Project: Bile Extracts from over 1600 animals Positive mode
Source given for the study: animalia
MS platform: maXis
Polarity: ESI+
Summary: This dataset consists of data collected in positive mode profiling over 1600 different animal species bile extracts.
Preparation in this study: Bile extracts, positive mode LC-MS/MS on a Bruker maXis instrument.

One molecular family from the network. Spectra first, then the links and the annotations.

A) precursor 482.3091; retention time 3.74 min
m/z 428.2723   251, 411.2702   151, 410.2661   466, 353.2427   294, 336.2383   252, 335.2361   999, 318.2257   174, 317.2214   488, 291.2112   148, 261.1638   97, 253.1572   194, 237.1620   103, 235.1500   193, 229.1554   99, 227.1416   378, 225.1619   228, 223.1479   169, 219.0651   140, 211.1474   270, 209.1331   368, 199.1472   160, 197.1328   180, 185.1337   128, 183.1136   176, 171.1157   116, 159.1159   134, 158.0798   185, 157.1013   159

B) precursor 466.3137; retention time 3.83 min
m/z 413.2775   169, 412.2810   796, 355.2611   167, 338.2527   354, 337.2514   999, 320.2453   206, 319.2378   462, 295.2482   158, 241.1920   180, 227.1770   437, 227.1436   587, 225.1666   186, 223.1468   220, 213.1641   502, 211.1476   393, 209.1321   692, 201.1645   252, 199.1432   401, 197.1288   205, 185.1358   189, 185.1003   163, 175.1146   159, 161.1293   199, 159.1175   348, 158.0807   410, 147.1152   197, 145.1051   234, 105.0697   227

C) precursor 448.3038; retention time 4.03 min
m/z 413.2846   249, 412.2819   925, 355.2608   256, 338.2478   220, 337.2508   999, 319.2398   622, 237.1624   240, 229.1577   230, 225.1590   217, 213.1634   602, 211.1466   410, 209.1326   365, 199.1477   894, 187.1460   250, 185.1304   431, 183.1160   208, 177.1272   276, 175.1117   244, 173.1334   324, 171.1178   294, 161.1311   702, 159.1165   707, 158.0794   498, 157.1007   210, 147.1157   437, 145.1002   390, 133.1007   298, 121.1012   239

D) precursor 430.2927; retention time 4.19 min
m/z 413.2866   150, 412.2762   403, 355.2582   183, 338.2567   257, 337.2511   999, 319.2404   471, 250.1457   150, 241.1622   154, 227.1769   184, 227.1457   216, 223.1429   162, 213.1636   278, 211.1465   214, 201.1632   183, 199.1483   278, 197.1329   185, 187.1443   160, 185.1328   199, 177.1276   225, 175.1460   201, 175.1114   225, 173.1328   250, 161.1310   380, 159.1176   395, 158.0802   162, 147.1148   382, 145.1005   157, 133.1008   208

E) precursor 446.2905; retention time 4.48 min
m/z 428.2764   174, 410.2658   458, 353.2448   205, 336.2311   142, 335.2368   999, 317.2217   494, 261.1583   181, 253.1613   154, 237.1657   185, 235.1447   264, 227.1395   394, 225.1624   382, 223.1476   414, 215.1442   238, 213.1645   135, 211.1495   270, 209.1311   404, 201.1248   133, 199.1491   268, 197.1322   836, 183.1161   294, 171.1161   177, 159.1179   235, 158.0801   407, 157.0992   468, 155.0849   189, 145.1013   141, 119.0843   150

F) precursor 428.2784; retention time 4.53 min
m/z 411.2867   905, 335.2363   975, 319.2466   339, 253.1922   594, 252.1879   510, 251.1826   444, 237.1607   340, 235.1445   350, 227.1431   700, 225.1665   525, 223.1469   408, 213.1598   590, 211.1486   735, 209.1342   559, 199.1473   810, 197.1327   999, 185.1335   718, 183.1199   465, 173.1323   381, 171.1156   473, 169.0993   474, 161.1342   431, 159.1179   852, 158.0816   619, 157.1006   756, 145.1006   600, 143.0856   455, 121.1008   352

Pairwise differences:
C vs D: delta m/z 18.0111, +H2O
B vs C: delta m/z 18.0099, +H2O
C vs E: delta m/z 2.0133, +H2
C vs F: delta m/z 20.0254, +H4O
A vs E: delta m/z 36.0186, +H4O2

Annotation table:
D: Neutral formula C26H43NO6 ([M+H-2H2O]+); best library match glycohyocholic acid, SMILES CC(CCC(=O)NCC(=O)O)C1CCC2C3C(O)C(O)C4CC(O)CCC4(C)C3CCC12C. Class: Lipids and lipid-like molecules > Steroids and steroid derivatives.
C: The ion is C26H42NO5+. Class: Steroids and steroid derivatives.
B: C26H43NO6, [M+H]+: glycocholic acid or an isomer (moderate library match). CC(CCC(=O)NCC(=O)O)C1CCC2C3C(O)CC4CC(O)CCC4(C)C3CC(O)C12C. Compound class: Lipids and lipid-like molecules / Steroids and steroid derivatives.
E: The ion is C26H40NO5+. Class: Steroids and steroid derivatives.
F: The ion is C26H38NO4+. Class: Steroids and steroid derivatives. Confidence 0.99.
A: C26H44NO7+; most likely C26H43NO7 as [M+H]+. No structure assigned. Class: Steroids and steroid derivatives. Confidence 0.97.
